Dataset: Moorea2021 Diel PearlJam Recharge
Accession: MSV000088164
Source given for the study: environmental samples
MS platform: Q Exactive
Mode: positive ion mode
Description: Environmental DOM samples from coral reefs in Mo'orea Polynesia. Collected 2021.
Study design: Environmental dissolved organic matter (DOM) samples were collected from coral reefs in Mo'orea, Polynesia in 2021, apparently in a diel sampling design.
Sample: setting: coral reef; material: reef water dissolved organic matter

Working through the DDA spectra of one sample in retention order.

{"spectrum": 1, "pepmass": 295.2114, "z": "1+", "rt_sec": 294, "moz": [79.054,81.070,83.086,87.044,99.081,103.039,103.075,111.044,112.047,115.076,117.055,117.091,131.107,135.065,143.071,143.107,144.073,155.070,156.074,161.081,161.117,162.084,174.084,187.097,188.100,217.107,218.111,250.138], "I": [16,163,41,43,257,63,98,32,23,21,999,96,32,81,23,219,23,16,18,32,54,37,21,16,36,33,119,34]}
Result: C14H31O6+; most likely C14H30O6 as [M+H]+. No structure assigned.
Peaks: 81.070 C6H9+ | 83.086 C6H11+ | 87.044 C4H7O2+ | 99.081 C6H11O+ | 103.039 C4H7O3+ | 103.075 C5H11O2+ | 117.055 C5H9O3+ | 117.091 C6H13O2+ | 135.065 C5H11O4+ | 143.107 C8H15O2+ | 161.117 C8H17O3+

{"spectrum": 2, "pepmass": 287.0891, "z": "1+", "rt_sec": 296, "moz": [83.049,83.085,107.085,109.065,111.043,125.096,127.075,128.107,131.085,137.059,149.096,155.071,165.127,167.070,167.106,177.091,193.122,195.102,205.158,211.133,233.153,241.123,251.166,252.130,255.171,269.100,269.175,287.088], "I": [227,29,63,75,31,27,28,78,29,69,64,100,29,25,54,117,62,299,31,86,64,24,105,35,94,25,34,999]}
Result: C11H20KO6+; most likely C11H20O6 as [M+K]+. No structure assigned. This ion alone may not settle the call.
Peaks: 83.049 C5H7O+ | 83.085 C6H11+ | 107.085 C8H11+ | 109.065 C7H9O+ | 111.043 C6H7O2+ | 125.096 C8H13O+ | 127.075 C7H11O2+ | 131.085 C10H11+ | 137.059 C8H9O2+ | 149.096 C10H13O+ | 155.071 C8H11O3+ | 167.070 C9H11O3+ | 167.106 C10H15O2+ | 177.091 C11H13O2+ | 195.102 C11H15O3+ (loss of H5KO3) | 287.088 C11H20KO6+ precursor

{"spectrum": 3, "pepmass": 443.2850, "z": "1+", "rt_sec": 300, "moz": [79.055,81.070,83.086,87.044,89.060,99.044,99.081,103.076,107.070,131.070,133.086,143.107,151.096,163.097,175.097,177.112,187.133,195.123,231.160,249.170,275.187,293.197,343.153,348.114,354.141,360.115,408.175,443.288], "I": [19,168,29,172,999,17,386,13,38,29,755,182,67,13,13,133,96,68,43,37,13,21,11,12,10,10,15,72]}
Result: C20H43O10+; most likely C20H42O10 as [M+H]+. No structure assigned.
Structure candidates for C20H42O10 [M+H]+, most likely first: CCC(CO)(COCCOCCOCCO)COCCOCCOCCOCCO (in silico) (0.08) | CCC(COCCOCCO)(COCCOCCO)COCCOCCOCCO (0.07) | CCC(O)COCCOCCOCCOCCOCCOCCOCCOCCO (0.04) | OCCOCCOCCOCCOCCCCC(O)COCCOCCOCCO (in silico) (0.03) | not listed (0.78)
Peaks: 81.070 C6H9+ | 87.044 C4H7O2+ | 89.060 C4H9O2+ | 99.081 C6H11O+ | 133.086 C6H13O3+ | 143.107 C8H15O2+ | 151.096 C6H15O4+ | 177.112 C8H17O4+ | 187.133 C10H19O3+ | 195.123 C8H19O5+ | 231.160 C12H23O4+ | 443.288 C20H43O10+ precursor

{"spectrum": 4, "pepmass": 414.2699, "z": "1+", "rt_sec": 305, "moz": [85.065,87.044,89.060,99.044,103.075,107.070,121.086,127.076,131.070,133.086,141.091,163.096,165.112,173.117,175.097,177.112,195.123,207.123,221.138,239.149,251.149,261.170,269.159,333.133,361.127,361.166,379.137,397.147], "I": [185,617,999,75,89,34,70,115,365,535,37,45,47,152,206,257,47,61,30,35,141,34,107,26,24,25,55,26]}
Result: C18H40NO9+; most likely C18H36O9 as [M+NH4]+. No structure assigned.
Peaks: 85.065 C5H9O+ | 87.044 C4H7O2+ | 89.060 C4H9O2+ | 99.044 C5H7O2+ | 103.075 C5H11O2+ | 121.086 C5H13O3+ | 127.076 C7H11O2+ | 131.070 C6H11O3+ | 133.086 C6H13O3+ | 163.096 C7H15O4+ | 165.112 C7H17O4+ | 173.117 C9H17O3+ | 175.097 C8H15O4+ | 177.112 C8H17O4+ | 195.123 C8H19O5+ | 207.123 C9H19O5+ | 251.149 C11H23O6+ | 269.159 C11H25O7+

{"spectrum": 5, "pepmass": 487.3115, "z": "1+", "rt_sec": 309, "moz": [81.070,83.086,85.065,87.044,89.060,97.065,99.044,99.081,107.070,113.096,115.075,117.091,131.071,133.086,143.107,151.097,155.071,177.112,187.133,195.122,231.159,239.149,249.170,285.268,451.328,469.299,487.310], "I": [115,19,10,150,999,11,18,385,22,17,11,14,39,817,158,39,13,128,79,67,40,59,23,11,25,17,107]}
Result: Composition C22H47O11+; not identified further. Likely class: Organooxygen compounds.
Peaks: 81.070 C6H9+ | 87.044 C4H7O2+ | 89.060 C4H9O2+ | 99.081 C6H11O+ | 133.086 C6H13O3+ | 143.107 C8H15O2+ | 177.112 C8H17O4+ | 187.133 C10H19O3+ | 195.122 C8H19O5+ | 239.149 C10H23O6+ | 487.310 C22H47O11+ precursor

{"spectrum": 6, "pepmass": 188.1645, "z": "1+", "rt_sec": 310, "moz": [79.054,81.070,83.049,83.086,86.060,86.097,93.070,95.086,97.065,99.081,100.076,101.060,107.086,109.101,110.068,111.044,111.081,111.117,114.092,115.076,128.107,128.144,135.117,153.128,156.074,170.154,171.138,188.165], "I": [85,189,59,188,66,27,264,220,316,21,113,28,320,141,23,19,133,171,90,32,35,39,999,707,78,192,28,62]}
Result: Composition C10H22NO2+; not identified further.
Peaks: 79.054 C6H7+ | 81.070 C6H9+ | 83.049 C5H7O+ | 83.086 C6H11+ | 86.060 C4H8NO+ | 93.070 C7H9+ (loss of C3H13NO2) | 95.086 C7H11+ (loss of C3H11NO2) | 97.065 C6H9O+ (loss of C4H13NO) | 100.076 C5H10NO+ (loss of C5H12O) | 107.086 C8H11+ (loss of C2H11NO2) | 109.101 C8H13+ (loss of C2H9NO2) | 111.081 C7H11O+ (loss of C3H11NO) | 111.117 C8H15+ (loss of C2H7NO2) | 114.092 C6H12NO+ (loss of C4H10O) | 135.117 C10H15+ (loss of 2 H2O + NH3) | 153.128 C10H17O+ (loss of H2O + NH3) | 170.154 C10H20NO+ (loss of H2O) | 188.165 C10H22NO2+ precursor

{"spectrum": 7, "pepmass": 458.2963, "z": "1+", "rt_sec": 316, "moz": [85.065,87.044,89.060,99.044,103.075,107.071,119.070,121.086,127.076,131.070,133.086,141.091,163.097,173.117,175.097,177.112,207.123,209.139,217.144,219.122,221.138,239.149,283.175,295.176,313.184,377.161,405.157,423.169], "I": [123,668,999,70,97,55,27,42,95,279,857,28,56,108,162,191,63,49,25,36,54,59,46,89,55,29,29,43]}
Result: C20H44NO10+; most likely C20H40O10 as [M+NH4]+. No structure assigned.
Peaks: 85.065 C5H9O+ | 87.044 C4H7O2+ | 89.060 C4H9O2+ | 99.044 C5H7O2+ | 103.075 C5H11O2+ | 107.071 C4H11O3+ | 121.086 C5H13O3+ | 127.076 C7H11O2+ | 131.070 C6H11O3+ | 133.086 C6H13O3+ | 163.097 C7H15O4+ | 173.117 C9H17O3+ | 175.097 C8H15O4+ | 177.112 C8H17O4+ | 207.123 C9H19O5+ | 209.139 C9H21O5+ | 221.138 C10H21O5+ | 239.149 C10H23O6+ | 283.175 C12H27O7+ | 295.176 C13H27O7+

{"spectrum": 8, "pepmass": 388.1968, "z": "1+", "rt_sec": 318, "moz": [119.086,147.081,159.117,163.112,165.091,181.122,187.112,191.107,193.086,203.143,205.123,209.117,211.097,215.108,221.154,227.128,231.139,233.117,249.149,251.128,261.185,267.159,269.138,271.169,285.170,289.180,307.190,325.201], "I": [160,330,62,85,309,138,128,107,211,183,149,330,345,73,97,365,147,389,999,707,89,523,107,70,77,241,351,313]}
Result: C18H30NO8+; most likely C18H26O8 as [M+NH4]+. No structure assigned.
Peaks: 119.086 C9H11+ | 147.081 C10H11O+ | 159.117 C12H15+ | 163.112 C11H15O+ | 165.091 C10H13O2+ | 181.122 C11H17O2+ | 187.112 C13H15O+ | 191.107 C12H15O2+ | 193.086 C11H13O3+ | 203.143 C14H19O+ | 205.123 C13H17O2+ | 209.117 C12H17O3+ | 211.097 C11H15O4+ | 221.154 C14H21O2+ | 227.128 C12H19O4+ | 231.139 C15H19O2+ | 249.149 C15H21O3+ | 251.128 C14H19O4+ | 261.185 C17H25O2+ | 267.159 C15H23O4+ | 269.138 C14H21O5+ | 285.170 C15H25O5+

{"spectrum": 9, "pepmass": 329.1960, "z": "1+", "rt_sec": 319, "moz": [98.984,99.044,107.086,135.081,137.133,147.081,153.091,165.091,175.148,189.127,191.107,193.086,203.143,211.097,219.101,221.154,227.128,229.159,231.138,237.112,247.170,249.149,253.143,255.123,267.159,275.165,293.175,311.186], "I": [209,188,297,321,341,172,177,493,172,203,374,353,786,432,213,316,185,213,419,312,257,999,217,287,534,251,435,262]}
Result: Composition C17H29O6+; not identified further.
Peaks: 99.044 C5H7O2+ | 107.086 C8H11+ | 135.081 C9H11O+ | 137.133 C10H17+ | 147.081 C10H11O+ | 153.091 C9H13O2+ | 165.091 C10H13O2+ | 175.148 C13H19+ | 203.143 C14H19O+ | 211.097 C11H15O4+ | 221.154 C14H21O2+ | 227.128 C12H19O4+ | 229.159 C16H21O+ | 231.138 C15H19O2+ (loss of C2H10O4) | 247.170 C16H23O2+ (loss of CH6O4) | 249.149 C15H21O3+ (loss of C2H8O3) | 253.143 C14H21O4+ (loss of C3H8O2) | 255.123 C13H19O5+ (loss of C4H10O) | 267.159 C15H23O4+ (loss of C2H6O2) | 275.165 C17H23O3+ (loss of 3 H2O) | 293.175 C17H25O4+ (loss of 2 H2O) | 311.186 C17H27O5+ (loss of H2O)

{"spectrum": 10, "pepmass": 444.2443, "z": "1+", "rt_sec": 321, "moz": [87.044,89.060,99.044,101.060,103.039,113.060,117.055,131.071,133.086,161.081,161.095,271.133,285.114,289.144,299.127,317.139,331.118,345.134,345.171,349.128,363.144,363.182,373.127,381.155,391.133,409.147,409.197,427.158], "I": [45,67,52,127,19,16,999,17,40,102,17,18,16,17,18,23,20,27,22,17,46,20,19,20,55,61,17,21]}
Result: C18H38NO11+; most likely C18H34O11 as [M+NH4]+. No structure assigned.
Structure candidates for C18H34O11 [M+NH4]+, most likely first: COC(=O)COCCOCCOCCOCCOCCOCCOCC(=O)OC (0.49) | O=C(O)CCOCCOCCOCCOCCOCCOCCOCCC(=O)O (0.15) | COC(=O)CCOCCOCCOCCOCCOCCOCCOCC(=O)O (0.04) | not listed (0.32)
Peaks: 87.044 C4H7O2+ | 89.060 C4H9O2+ | 99.044 C5H7O2+ | 101.060 C5H9O2+ | 117.055 C5H9O3+ | 133.086 C6H13O3+ | 161.081 C7H13O4+

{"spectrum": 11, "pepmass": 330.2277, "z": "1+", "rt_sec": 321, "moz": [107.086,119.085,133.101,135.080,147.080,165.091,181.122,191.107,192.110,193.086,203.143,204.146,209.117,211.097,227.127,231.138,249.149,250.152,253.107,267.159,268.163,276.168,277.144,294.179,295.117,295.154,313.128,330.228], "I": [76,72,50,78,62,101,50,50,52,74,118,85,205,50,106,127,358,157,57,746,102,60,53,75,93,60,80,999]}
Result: C17H32NO5+; most likely C17H28O5 as [M+NH4]+. No structure assigned.
Peaks: 107.086 C8H11+ | 119.085 C9H11+ | 133.101 C10H13+ | 135.080 C9H11O+ | 147.080 C10H11O+ | 165.091 C10H13O2+ | 181.122 C11H17O2+ | 203.143 C14H19O+ | 227.127 C12H19O4+ | 231.138 C15H19O2+ (loss of C2H13NO3) | 249.149 C15H21O3+ (loss of C2H11NO2) | 267.159 C15H23O4+ (loss of C2H9NO) | 330.228 C17H32NO5+ precursor

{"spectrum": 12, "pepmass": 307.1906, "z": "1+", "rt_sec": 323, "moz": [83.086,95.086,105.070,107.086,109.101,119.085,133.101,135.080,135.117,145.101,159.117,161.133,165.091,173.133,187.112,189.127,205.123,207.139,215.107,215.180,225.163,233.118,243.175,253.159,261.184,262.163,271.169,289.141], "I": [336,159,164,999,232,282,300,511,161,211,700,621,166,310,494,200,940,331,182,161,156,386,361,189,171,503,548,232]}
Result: Composition C18H27O4+; not identified further.
Peaks: 83.086 C6H11+ | 95.086 C7H11+ | 105.070 C8H9+ | 107.086 C8H11+ | 109.101 C8H13+ | 119.085 C9H11+ | 133.101 C10H13+ | 135.080 C9H11O+ | 135.117 C10H15+ | 145.101 C11H13+ | 159.117 C12H15+ | 161.133 C12H17+ | 165.091 C10H13O2+ | 173.133 C13H17+ | 187.112 C13H15O+ | 189.127 C13H17O+ | 205.123 C13H17O2+ | 207.139 C13H19O2+ | 215.180 C16H23+ (loss of C2H4O4) | 225.163 C17H21+ (loss of CH6O4) | 233.118 C14H17O3+ (loss of C4H10O) | 243.175 C17H23O+ (loss of CH2O2 + H2O) | 253.159 C18H21O+ (loss of 3 H2O) | 261.184 C17H25O2+ (loss of CH2O2) | 271.169 C18H23O2+ (loss of 2 H2O)

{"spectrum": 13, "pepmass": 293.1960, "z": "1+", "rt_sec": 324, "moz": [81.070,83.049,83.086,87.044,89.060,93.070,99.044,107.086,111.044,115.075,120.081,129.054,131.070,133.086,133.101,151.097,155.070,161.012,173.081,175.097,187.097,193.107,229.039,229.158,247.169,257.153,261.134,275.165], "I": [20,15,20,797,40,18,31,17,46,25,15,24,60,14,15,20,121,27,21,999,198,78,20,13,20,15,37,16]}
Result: C14H29O6+; most likely C14H28O6 as [M+H]+. No structure assigned.
Peaks: 87.044 C4H7O2+ | 89.060 C4H9O2+ | 111.044 C6H7O2+ | 131.070 C6H11O3+ | 155.070 C8H11O3+ | 175.097 C8H15O4+ | 193.107 C8H17O5+

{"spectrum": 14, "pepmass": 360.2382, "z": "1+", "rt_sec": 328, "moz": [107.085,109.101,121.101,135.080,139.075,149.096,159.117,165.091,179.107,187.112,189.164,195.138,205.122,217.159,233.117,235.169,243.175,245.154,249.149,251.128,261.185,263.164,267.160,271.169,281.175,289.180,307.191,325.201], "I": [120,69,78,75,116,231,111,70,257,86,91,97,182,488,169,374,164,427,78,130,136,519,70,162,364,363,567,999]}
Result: C18H34NO6+; most likely C18H30O6 as [M+NH4]+. No structure assigned.
Peaks: 107.085 C8H11+ | 109.101 C8H13+ | 121.101 C9H13+ | 135.080 C9H11O+ | 139.075 C8H11O2+ | 149.096 C10H13O+ | 159.117 C12H15+ | 165.091 C10H13O2+ | 179.107 C11H15O2+ | 187.112 C13H15O+ | 189.164 C14H21+ | 195.138 C12H19O2+ | 217.159 C15H21O+ | 235.169 C15H23O2+ | 243.175 C17H23O+ | 245.154 C16H21O2+ | 249.149 C15H21O3+ | 261.185 C17H25O2+ (loss of CH9NO4) | 263.164 C16H23O3+ (loss of C2H11NO3) | 267.160 C15H23O4+ (loss of C3H11NO2) | 271.169 C18H23O2+ (loss of H11NO4) | 281.175 C16H25O4+ (loss of C2H9NO2) | 289.180 C18H25O3+ (loss of H9NO3) | 307.191 C18H27O4+ (loss of 2 H2O + NH3) | 325.201 C18H29O5+ (loss of H2O + NH3)

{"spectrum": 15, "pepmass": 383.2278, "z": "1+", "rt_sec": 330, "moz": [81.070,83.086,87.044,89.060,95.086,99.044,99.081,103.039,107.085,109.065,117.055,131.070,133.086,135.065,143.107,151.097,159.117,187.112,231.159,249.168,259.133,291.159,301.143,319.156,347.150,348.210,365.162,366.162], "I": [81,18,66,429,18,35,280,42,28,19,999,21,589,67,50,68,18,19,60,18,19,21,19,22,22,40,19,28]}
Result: C17H35O9+; most likely C17H34O9 as [M+H]+. No structure assigned.
Peaks: 81.070 C6H9+ | 87.044 C4H7O2+ | 89.060 C4H9O2+ | 99.081 C6H11O+ | 103.039 C4H7O3+ | 117.055 C5H9O3+ | 133.086 C6H13O3+ | 135.065 C5H11O4+ | 143.107 C8H15O2+ | 151.097 C6H15O4+ | 231.159 C12H23O4+

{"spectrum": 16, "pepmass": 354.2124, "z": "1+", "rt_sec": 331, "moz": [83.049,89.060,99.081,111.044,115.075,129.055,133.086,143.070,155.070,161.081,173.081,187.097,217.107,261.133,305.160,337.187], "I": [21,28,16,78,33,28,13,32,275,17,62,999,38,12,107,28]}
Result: C15H32NO8+; most likely C15H28O8 as [M+NH4]+. No structure assigned.
Structure candidates for C15H28O8 [M+NH4]+, most likely first: COC(=O)CCCCC(=O)OCCOCCOCCOCCO (in silico) (0.07) | O=C(O)CCCCCC(=O)OCCOCCOCCOCCO (in silico) (0.04) | not listed (0.89)
Peaks: 111.044 C6H7O2+ | 155.070 C8H11O3+ | 173.081 C8H13O4+ | 187.097 C9H15O4+ | 305.160 C14H25O7+ (loss of CH7NO)

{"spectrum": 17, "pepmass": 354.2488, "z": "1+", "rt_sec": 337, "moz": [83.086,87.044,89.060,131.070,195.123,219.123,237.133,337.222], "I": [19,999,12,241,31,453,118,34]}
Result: C16H36NO7+; most likely C16H32O7 as [M+NH4]+. No structure assigned.
Peaks: 87.044 C4H7O2+ | 131.070 C6H11O3+ | 237.133 C10H21O6+

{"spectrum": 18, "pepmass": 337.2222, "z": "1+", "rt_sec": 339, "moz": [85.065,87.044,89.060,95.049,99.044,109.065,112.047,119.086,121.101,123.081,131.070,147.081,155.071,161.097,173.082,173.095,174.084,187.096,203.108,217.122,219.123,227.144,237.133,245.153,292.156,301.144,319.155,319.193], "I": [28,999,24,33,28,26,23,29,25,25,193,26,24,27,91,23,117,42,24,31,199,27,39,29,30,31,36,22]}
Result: C16H33O7+; most likely C16H32O7 as [M+H]+. No structure assigned.
Peaks: 87.044 C4H7O2+ | 131.070 C6H11O3+ | 173.082 C8H13O4+ | 219.123 C10H19O5+

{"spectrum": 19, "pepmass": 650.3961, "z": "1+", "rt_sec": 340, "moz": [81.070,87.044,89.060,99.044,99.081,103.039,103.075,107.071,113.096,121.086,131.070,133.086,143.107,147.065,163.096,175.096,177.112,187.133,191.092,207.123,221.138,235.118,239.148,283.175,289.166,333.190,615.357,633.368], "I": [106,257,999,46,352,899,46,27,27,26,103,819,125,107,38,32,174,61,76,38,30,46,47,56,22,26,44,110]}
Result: C28H60NO15+; most likely C28H56O15 as [M+NH4]+. No structure assigned.
Peaks: 81.070 C6H9+ | 87.044 C4H7O2+ | 89.060 C4H9O2+ | 99.044 C5H7O2+ | 99.081 C6H11O+ | 103.039 C4H7O3+ | 103.075 C5H11O2+ | 131.070 C6H11O3+ | 133.086 C6H13O3+ | 143.107 C8H15O2+ | 147.065 C6H11O4+ | 177.112 C8H17O4+ | 187.133 C10H19O3+ | 191.092 C8H15O5+ | 235.118 C10H19O6+ | 239.148 C10H23O6+ | 283.175 C12H27O7+ | 615.357 C28H55O14+ (loss of H2O + NH3) | 633.368 C28H57O15+ (loss of NH3)

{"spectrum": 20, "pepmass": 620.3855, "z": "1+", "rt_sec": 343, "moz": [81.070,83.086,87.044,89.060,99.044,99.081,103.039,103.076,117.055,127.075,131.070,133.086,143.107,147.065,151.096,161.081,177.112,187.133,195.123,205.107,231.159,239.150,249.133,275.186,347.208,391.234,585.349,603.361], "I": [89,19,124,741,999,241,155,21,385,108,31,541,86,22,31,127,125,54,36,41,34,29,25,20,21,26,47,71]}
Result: C27H58NO14+; most likely C27H54O14 as [M+NH4]+. No structure assigned.
Peaks: 81.070 C6H9+ | 87.044 C4H7O2+ | 89.060 C4H9O2+ | 99.044 C5H7O2+ | 99.081 C6H11O+ | 103.039 C4H7O3+ | 117.055 C5H9O3+ | 127.075 C7H11O2+ | 133.086 C6H13O3+ | 143.107 C8H15O2+ | 161.081 C7H13O4+ | 177.112 C8H17O4+ | 187.133 C10H19O3+ | 205.107 C9H17O5+ | 585.349 C27H53O13+ (loss of H2O + NH3) | 603.361 C27H55O14+ (loss of NH3)

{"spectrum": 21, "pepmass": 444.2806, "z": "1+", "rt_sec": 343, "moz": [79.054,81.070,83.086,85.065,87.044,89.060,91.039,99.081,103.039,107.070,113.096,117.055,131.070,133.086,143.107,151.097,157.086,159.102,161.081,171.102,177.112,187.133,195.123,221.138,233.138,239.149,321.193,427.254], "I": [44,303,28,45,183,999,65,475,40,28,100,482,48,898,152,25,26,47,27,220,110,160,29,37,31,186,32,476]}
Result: C19H42NO10+; most likely C19H38O10 as [M+NH4]+. No structure assigned.
Peaks: 79.054 C6H7+ | 81.070 C6H9+ | 85.065 C5H9O+ | 87.044 C4H7O2+ | 89.060 C4H9O2+ | 91.039 C3H7O3+ | 99.081 C6H11O+ | 103.039 C4H7O3+ | 113.096 C7H13O+ | 117.055 C5H9O3+ | 131.070 C6H11O3+ | 133.086 C6H13O3+ | 143.107 C8H15O2+ | 159.102 C8H15O3+ | 171.102 C9H15O3+ | 177.112 C8H17O4+ | 187.133 C10H19O3+ | 239.149 C10H23O6+ | 427.254 C19H39O10+ (loss of NH3)

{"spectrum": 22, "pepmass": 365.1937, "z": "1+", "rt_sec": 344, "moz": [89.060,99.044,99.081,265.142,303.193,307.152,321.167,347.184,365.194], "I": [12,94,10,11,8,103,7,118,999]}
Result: C18H30NaO6+; most likely C18H30O6 as [M+Na]+. No structure assigned.
Peaks: 89.060 C4H9O2+ | 99.044 C5H7O2+ | 99.081 C6H11O+ | 265.142 C13H22NaO4+ | 303.193 C17H28NaO3+ (loss of CH2O3) | 307.152 C15H24NaO5+ (loss of C3H6O) | 321.167 C16H26NaO5+ (loss of C2H4O) | 347.184 C18H28NaO5+ (loss of H2O) | 365.194 C18H30NaO6+ precursor
